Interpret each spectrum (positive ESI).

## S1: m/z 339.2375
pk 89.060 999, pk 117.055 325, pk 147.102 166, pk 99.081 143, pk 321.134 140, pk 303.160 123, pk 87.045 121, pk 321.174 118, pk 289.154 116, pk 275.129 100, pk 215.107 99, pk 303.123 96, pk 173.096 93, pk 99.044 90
Ion C16H35O7+, likely [M+H]+ of C16H34O7; structure open. Likely class: Organooxygen compounds. Confidence 0.95. Observed at 304 s.
Peak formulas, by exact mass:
  87.045 C4H7O2+
  89.060 C4H9O2+
  99.044 C5H7O2+
  99.081 C6H11O+
  117.055 C5H9O3+
  147.102 C7H15O3+
  173.096 C12H13O+

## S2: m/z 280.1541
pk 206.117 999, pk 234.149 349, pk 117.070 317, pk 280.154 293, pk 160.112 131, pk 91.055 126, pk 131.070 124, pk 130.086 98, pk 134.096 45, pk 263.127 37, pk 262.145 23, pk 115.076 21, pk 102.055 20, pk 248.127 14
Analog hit: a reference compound | O=C(O)C(CO)NCCCc1ccccc1 | [M+H]+ | delta +56.0262 | +C3H4O. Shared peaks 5, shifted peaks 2. That gives C15H21NO4 ([M+H]+). The formula is firmer than the structure. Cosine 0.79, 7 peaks. Observed at 305 s.
Peak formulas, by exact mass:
  91.055 C7H7+
  102.055 C4H8NO2+
  117.070 C9H9+
  130.086 C6H12NO2+
  160.112 C11H14N+
  206.117 C12H16NO2+
  234.149 C14H20NO2+
  262.145 C15H20NO3+
  280.154 C15H22NO4+ (precursor)

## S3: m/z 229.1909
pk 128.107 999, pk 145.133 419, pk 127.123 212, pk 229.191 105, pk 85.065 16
Ion C12H25N2O2+, likely [M+H]+ of C12H24N2O2; structure open. Likely class: Fatty Acyls. Confidence 0.99. Observed at 305 s.
Candidates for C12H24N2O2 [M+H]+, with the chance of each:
  N-[2-(pentanoylamino)ethyl]pentanamide, CCCCC(=O)NCCNC(=O)CCCC, p=8%
  3-methyl-N-[2-(3-methylbutanoylamino)ethyl]butanamide, CC(C)CC(=O)NCCNC(=O)CC(C)C, p=5%
  not listed, p=87%
Peak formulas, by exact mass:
  127.123 C7H15N2+
  128.107 C7H14NO+
  145.133 C7H17N2O+
  229.191 C12H25N2O2+ (precursor)

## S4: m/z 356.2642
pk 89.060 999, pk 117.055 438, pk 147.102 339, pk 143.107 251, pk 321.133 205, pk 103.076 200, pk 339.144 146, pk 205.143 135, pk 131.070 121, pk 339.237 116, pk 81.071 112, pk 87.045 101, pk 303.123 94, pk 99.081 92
Ion C16H38NO7+, likely [M+NH4]+ of C16H34O7; structure open. Likely class: Organooxygen compounds. Confidence 0.93. Observed at 307 s.
Candidates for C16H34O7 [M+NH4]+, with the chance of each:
  OCCCOCCCOCCCOCCCOCCOCCO (in silico), p=8%
  CC(O)COC(C)COC(C)COC(C)COCCOCCO, p=6%
  not listed, p=86%
Peak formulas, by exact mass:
  81.071 C6H9+
  87.045 C4H7O2+
  89.060 C4H9O2+
  99.081 C6H11O+
  103.076 C5H11O2+
  117.055 C5H9O3+
  131.070 C6H11O3+
  143.107 C8H15O2+
  147.102 C7H15O3+

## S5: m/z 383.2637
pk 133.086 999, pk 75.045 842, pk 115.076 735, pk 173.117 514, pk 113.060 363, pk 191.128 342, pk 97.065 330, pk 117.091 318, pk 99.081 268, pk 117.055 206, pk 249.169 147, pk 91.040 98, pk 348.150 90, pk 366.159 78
Ion C18H39O8+, likely [M+H]+ of C18H38O8; structure open. Likely class: Organooxygen compounds. Confidence 0.92. Observed at 311 s.
Peak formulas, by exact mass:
  75.045 C3H7O2+
  91.040 C3H7O3+
  97.065 C6H9O+
  99.081 C6H11O+
  113.060 C6H9O2+
  115.076 C6H11O2+
  117.055 C5H9O3+
  117.091 C6H13O2+
  173.117 C9H17O3+
  191.128 C9H19O4+
  249.169 C12H25O5+

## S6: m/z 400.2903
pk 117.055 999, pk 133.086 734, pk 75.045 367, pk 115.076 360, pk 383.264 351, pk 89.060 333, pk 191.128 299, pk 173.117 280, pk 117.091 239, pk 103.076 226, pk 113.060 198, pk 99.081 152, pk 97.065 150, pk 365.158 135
Ion C18H42NO8+, likely [M+NH4]+ of C18H38O8; structure open. Confidence 0.91. Observed at 312 s.
Peak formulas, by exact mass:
  75.045 C3H7O2+
  89.060 C4H9O2+
  97.065 C6H9O+
  99.081 C6H11O+
  103.076 C5H11O2+
  113.060 C6H9O2+
  115.076 C6H11O2+
  117.055 C5H9O3+
  117.091 C6H13O2+
  173.117 C9H17O3+
  191.128 C9H19O4+
  383.264 C18H39O8+

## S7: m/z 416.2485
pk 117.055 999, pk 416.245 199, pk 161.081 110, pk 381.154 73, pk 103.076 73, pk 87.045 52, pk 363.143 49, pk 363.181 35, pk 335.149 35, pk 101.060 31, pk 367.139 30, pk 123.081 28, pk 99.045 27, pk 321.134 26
Ion C17H38NO10+, likely [M+NH4]+ of C17H34O10; structure open. Confidence 0.93. Observed at 314 s.
Candidates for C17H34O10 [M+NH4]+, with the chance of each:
  COC(=O)COCCOCCOCCOCCOCCOCCOCCO, p=39%
  O=C(O)CCOCCOCCOCCOCCOCCOCCOCCO, p=8%
  not listed, p=53%
Peak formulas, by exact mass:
  87.045 C4H7O2+
  103.076 C5H11O2+
  117.055 C5H9O3+
  161.081 C7H13O4+
  416.245 C17H38NO10+ (precursor)

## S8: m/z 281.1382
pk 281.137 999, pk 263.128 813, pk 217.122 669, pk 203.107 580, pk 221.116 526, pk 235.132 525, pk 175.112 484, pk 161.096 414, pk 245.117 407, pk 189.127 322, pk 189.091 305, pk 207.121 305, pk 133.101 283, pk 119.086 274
No confident match or formula. Observed at 314 s.

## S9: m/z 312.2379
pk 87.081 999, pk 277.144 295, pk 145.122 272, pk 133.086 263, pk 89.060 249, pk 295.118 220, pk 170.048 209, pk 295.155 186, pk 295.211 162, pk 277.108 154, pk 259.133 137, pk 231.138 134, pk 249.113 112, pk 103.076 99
Ion C14H34NO6+, likely [M+NH4]+ of C14H30O6; structure open. Likely class: Organooxygen compounds. Confidence 0.99. Observed at 316 s.
Peak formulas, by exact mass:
  87.081 C5H11O+
  89.060 C4H9O2+
  103.076 C5H11O2+
  145.122 C8H17O2+
  295.211 C14H31O6+

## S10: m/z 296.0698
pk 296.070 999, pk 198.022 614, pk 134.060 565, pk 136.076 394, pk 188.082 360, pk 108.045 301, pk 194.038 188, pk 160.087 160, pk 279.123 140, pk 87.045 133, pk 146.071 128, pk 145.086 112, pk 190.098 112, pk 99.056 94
Tentative: Acetyl-sulfamethoxazole (C12H13N3O4S, [M+H]+), CC(=O)Nc1ccc(S(=O)(=O)Nc2cc(C)on2)cc1, or a close isomer. (Benzene and substituted derivatives). Observed at 330 s.
Peak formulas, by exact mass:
  99.056 C4H7N2O+
  108.045 C6H6NO+
  134.060 C8H8NO+
  136.076 C8H10NO+
  146.071 C8H8N3+
  160.087 C9H10N3+
  188.082 C10H10N3O+
  190.098 C10H12N3O+
  194.038 C8H8N3OS+
  198.022 C8H8NO3S+
  296.070 C12H14N3O4S+ (precursor)

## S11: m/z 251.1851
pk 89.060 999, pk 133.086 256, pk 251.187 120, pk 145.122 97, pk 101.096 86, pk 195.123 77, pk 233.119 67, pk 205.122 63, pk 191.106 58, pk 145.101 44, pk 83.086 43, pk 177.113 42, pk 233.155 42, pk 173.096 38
Level 3: C12H26O5 | [M+H]+ | Tetraethyleneglycol monobutyl ether or isomer | CCCCOCCOCCOCCOCCO. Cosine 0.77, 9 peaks. Observed at 331 s.
Peak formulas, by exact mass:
  83.086 C6H11+
  89.060 C4H9O2+
  101.096 C6H13O+
  145.122 C8H17O2+
  177.113 C8H17O4+
  195.123 C8H19O5+
  251.187 C12H27O5+ (precursor)

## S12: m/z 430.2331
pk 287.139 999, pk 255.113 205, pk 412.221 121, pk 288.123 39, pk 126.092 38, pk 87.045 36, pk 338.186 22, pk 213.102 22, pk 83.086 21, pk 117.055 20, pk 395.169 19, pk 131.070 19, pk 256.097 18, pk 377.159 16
The ion is C23H32N3O5+. Confidence 1.00. Observed at 333 s.
Peak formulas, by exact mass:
  255.113 C15H15N2O2+
  287.139 C16H19N2O3+

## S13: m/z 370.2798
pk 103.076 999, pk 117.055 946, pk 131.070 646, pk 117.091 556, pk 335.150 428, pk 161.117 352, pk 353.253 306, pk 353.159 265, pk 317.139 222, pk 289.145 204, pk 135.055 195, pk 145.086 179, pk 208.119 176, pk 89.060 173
Ion C17H40NO7+, likely [M+NH4]+ of C17H36O7; structure open. Confidence 0.94. Observed at 335 s.
Peak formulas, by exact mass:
  89.060 C4H9O2+
  103.076 C5H11O2+
  117.055 C5H9O3+
  117.091 C6H13O2+
  131.070 C6H11O3+
  161.117 C8H17O3+
  353.253 C17H37O7+

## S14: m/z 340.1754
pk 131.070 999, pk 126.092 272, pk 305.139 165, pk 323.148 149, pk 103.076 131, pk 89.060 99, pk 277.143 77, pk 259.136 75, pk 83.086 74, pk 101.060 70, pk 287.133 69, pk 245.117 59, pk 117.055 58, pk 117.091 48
The ion is C17H26NO6+. Confidence 1.00. Observed at 337 s.
Peak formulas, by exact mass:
  83.086 C6H11+
  89.060 C4H9O2+
  101.060 C5H9O2+
  103.076 C5H11O2+
  117.055 C5H9O3+
  117.091 C6H13O2+
  131.070 C6H11O3+
  245.117 C15H17O3+
  277.143 C16H21O4+
  305.139 C17H21O5+
  323.148 C17H23O6+

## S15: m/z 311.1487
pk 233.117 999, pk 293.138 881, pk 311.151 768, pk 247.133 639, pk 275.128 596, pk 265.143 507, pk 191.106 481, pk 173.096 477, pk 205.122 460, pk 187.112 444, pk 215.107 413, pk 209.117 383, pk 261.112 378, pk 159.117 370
Ion C16H23O6+, likely [M+H]+ of C16H22O6; structure open. Confidence 0.95. Observed at 339 s.
Peak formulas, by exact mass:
  159.117 C12H15+
  173.096 C12H13O+
  187.112 C13H15O+
  191.106 C12H15O2+
  205.122 C13H17O2+
  209.117 C12H17O3+
  215.107 C14H15O2+
  233.117 C14H17O3+
  247.133 C15H19O3+
  261.112 C15H17O4+
  265.143 C15H21O4+
  275.128 C16H19O4+
  293.138 C16H21O5+
  311.151 C16H23O6+ (precursor)

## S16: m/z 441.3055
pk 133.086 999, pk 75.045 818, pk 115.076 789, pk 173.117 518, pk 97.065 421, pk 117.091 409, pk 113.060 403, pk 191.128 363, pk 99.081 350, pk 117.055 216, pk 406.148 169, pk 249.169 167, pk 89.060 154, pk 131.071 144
Ion C21H45O9+, likely [M+H]+ of C21H44O9; structure open. Confidence 0.95. Observed at 345 s.
Peak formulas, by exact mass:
  75.045 C3H7O2+
  89.060 C4H9O2+
  97.065 C6H9O+
  99.081 C6H11O+
  113.060 C6H9O2+
  115.076 C6H11O2+
  117.055 C5H9O3+
  117.091 C6H13O2+
  131.071 C6H11O3+
  173.117 C9H17O3+
  191.128 C9H19O4+
  249.169 C12H25O5+

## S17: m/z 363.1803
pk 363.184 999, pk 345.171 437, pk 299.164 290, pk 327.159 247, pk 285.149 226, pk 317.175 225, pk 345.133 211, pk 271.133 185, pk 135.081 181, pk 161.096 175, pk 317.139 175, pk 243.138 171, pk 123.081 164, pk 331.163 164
Not annotated. Observed at 347 s.

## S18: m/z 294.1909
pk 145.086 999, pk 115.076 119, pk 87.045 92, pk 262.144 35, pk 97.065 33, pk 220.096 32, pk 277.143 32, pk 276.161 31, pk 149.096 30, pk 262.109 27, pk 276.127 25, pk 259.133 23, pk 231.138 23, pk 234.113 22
Ion C13H28NO6+, likely [M+NH4]+ of C13H24O6; structure open. Confidence 0.96. Observed at 353 s.
Peak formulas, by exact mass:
  87.045 C4H7O2+
  115.076 C6H11O2+

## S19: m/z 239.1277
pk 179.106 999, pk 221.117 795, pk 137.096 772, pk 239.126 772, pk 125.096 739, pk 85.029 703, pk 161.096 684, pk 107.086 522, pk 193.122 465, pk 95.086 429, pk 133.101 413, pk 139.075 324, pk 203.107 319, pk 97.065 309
Unknown. Observed at 359 s.

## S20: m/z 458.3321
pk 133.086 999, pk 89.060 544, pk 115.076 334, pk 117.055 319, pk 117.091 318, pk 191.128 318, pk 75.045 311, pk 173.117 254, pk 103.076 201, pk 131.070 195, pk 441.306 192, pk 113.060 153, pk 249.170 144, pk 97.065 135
Ion C21H48NO9+, likely [M+NH4]+ of C21H44O9; structure open. Confidence 0.96. Observed at 359 s.
Peak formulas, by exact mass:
  75.045 C3H7O2+
  89.060 C4H9O2+
  97.065 C6H9O+
  103.076 C5H11O2+
  113.060 C6H9O2+
  115.076 C6H11O2+
  117.055 C5H9O3+
  117.091 C6H13O2+
  131.070 C6H11O3+
  173.117 C9H17O3+
  191.128 C9H19O4+
  249.170 C12H25O5+
  441.306 C21H45O9+

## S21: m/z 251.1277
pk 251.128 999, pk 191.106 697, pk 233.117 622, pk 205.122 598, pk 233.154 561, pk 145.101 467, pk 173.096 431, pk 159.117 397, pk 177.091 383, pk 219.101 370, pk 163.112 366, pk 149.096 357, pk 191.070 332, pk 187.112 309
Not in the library, but it fragments like parthenolide (C=C1C(=O)OC2C1CCC(C)=CCCC1(C)OC21) offset by +1.9793 = +O -CH2. (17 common, 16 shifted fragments) So [M+H]+ of C14H18O4. The link is tentative. Observed at 369 s.
Peak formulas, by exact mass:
  149.096 C10H13O+
  159.117 C12H15+
  163.112 C11H15O+
  173.096 C12H13O+
  177.091 C11H13O2+
  187.112 C13H15O+
  191.070 C11H11O3+
  191.106 C12H15O2+
  205.122 C13H17O2+
  233.117 C14H17O3+
  251.128 C14H19O4+ (precursor)

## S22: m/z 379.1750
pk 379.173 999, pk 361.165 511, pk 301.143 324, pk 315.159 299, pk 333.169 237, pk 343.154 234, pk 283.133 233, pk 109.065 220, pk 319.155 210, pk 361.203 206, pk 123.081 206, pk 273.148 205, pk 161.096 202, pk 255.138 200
Not annotated. Observed at 372 s.

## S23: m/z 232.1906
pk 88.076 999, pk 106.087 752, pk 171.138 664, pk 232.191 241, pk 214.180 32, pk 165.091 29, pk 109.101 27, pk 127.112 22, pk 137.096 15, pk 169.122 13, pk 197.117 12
Ion C12H26NO3+, likely [M+H]+ of C12H25NO3; structure open. Likely class: Fatty Acyls. Confidence 0.99. Observed at 382 s.
Candidates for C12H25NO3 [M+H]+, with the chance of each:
  N,N-bis(2-hydroxyethyl)octanamide, CCCCCCCC(=O)N(CCO)CCO, p=41%
  2-(2-hydroxyethylamino)ethyl octanoate, CCCCCCCC(=O)OCCNCCO, p=20%
  not listed, p=39%
Peak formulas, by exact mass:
  88.076 C4H10NO+
  106.087 C4H12NO2+
  171.138 C10H19O2+
  232.191 C12H26NO3+ (precursor)

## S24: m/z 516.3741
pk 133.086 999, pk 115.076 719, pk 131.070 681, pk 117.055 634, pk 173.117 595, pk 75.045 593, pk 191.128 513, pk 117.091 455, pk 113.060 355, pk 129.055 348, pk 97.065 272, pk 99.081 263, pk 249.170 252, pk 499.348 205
Ion C24H54NO10+, likely [M+NH4]+ of C24H50O10; structure open. Confidence 0.95. Observed at 383 s.
Peak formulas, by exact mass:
  75.045 C3H7O2+
  97.065 C6H9O+
  99.081 C6H11O+
  113.060 C6H9O2+
  115.076 C6H11O2+
  117.055 C5H9O3+
  117.091 C6H13O2+
  129.055 C6H9O3+
  131.070 C6H11O3+
  173.117 C9H17O3+
  191.128 C9H19O4+
  249.170 C12H25O5+
  499.348 C24H51O10+

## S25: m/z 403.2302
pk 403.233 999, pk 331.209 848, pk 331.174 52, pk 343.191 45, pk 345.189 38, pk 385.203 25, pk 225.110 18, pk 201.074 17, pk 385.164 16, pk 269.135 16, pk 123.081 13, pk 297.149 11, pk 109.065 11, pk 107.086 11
Ion C18H36NaO8+, likely [M+Na]+ of C18H36O8; structure open. Likely class: Carboxylic acids and derivatives. Confidence 0.93. Observed at 384 s.
Candidates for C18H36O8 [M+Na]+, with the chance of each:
  CCC(C)COCCOCCOCCOCCOCCOCCC(=O)O, p=27%
  CCCCCOCCOCCOCCOCCOCCOCCC(=O)O, p=22%
  CC(O)COC(C)COC(C)COC(C)COC(C)COCCC(=O)O, p=5%
  not listed, p=46%
Peak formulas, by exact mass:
  331.174 C14H28NaO7+
  331.209 C15H32NaO6+
  345.189 C15H30NaO7+
  403.233 C18H36NaO8+ (precursor)

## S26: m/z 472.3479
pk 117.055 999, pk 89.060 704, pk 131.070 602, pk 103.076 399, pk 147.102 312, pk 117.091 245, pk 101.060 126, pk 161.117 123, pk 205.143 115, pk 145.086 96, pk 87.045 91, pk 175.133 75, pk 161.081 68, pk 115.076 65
Ion C22H50NO9+, likely [M+NH4]+ of C22H46O9; structure open. Likely class: Organooxygen compounds. Confidence 0.95. Observed at 387 s.
Peak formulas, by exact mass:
  87.045 C4H7O2+
  89.060 C4H9O2+
  101.060 C5H9O2+
  103.076 C5H11O2+
  115.076 C6H11O2+
  117.055 C5H9O3+
  117.091 C6H13O2+
  131.070 C6H11O3+
  147.102 C7H15O3+
  161.081 C7H13O4+
  161.117 C8H17O3+
  175.133 C9H19O3+
  205.143 C10H21O4+

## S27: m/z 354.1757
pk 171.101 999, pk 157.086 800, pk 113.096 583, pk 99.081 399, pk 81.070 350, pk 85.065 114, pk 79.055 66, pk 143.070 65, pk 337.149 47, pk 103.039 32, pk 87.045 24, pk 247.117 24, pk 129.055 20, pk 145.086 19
Ion C14H28NO9+, likely [M+NH4]+ of C14H24O9; structure open. Confidence 0.87. Observed at 391 s.
Peak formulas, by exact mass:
  79.055 C6H7+
  81.070 C6H9+
  85.065 C5H9O+
  99.081 C6H11O+
  113.096 C7H13O+
  143.070 C7H11O3+
  157.086 C8H13O3+
  171.101 C9H15O3+
  337.149 C14H25O9+

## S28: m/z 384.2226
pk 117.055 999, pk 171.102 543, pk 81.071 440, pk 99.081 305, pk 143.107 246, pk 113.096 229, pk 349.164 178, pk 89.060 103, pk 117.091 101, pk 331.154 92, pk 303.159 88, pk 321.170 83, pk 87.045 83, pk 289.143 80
Ion C16H34NO9+, likely [M+NH4]+ of C16H30O9; structure open. Confidence 0.97. Observed at 393 s.
Peak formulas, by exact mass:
  81.071 C6H9+
  87.045 C4H7O2+
  89.060 C4H9O2+
  99.081 C6H11O+
  113.096 C7H13O+
  117.055 C5H9O3+
  117.091 C6H13O2+
  143.107 C8H15O2+
  171.102 C9H15O3+

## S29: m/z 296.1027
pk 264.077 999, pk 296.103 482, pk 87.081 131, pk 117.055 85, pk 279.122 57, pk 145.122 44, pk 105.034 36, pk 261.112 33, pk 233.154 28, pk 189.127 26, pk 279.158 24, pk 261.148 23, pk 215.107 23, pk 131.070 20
Best structure, with high confidence: Mebendazole, COC(=O)Nc1nc2ccc(C(=O)c3ccccc3)cc2[nH]1 (C16H13N3O3, [M+H]+). Likely class: Benzene and substituted derivatives. Confidence 1.00. Observed at 396 s.
Candidates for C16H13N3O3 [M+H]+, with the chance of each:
  Mebendazole, COC(=O)Nc1nc2ccc(C(=O)c3ccccc3)cc2[nH]1, p=100%
  not listed, p=0%
Peak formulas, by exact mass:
  264.077 C15H10N3O2+
  296.103 C16H14N3O3+ (precursor)

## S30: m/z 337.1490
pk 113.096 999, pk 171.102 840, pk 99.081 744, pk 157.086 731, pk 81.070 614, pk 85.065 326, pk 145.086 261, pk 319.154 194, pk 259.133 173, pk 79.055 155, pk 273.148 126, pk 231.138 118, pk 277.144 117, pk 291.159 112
The ion is C14H25O9+. Another ion of the same compound would help confirm this. Confidence 0.91. Observed at 398 s.
Peak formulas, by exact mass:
  79.055 C6H7+
  81.070 C6H9+
  85.065 C5H9O+
  99.081 C6H11O+
  113.096 C7H13O+
  157.086 C8H13O3+
  171.102 C9H15O3+

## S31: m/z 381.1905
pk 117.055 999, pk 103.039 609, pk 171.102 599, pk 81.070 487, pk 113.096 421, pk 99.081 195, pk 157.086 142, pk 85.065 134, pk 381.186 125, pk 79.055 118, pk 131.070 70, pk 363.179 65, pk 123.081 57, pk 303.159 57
Ion C20H29O7+, likely [M+H]+ of C20H28O7; structure open. Confidence 0.73. Observed at 405 s.
Peak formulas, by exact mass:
  79.055 C6H7+
  81.070 C6H9+
  85.065 C5H9O+
  99.081 C6H11O+
  103.039 C4H7O3+
  113.096 C7H13O+
  117.055 C5H9O3+
  123.081 C8H11O+
  131.070 C6H11O3+
  157.086 C8H13O3+
  171.102 C9H15O3+
  303.159 C18H23O4+

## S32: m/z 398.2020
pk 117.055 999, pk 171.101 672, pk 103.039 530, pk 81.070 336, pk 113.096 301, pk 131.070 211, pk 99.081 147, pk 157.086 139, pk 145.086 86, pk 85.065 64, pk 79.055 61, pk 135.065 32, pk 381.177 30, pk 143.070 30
The ion is C16H32NO10+. Another ion of the same compound would help confirm this. Confidence 0.91. Observed at 405 s.
Peak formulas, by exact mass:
  79.055 C6H7+
  81.070 C6H9+
  85.065 C5H9O+
  99.081 C6H11O+
  103.039 C4H7O3+
  113.096 C7H13O+
  117.055 C5H9O3+
  131.070 C6H11O3+
  157.086 C8H13O3+
  171.101 C9H15O3+

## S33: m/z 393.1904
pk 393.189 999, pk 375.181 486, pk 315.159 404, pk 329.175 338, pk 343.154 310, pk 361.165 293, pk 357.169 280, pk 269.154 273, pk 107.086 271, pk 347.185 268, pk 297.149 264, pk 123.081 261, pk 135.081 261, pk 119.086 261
No confident match or formula. Observed at 407 s.

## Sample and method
Source given for the study: environmental samples
Instrument: Q Exactive
Preparation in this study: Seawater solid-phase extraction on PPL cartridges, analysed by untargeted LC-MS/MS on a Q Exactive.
Material: coastal sea water DOM
Extract: PPL solid-phase extraction
Study: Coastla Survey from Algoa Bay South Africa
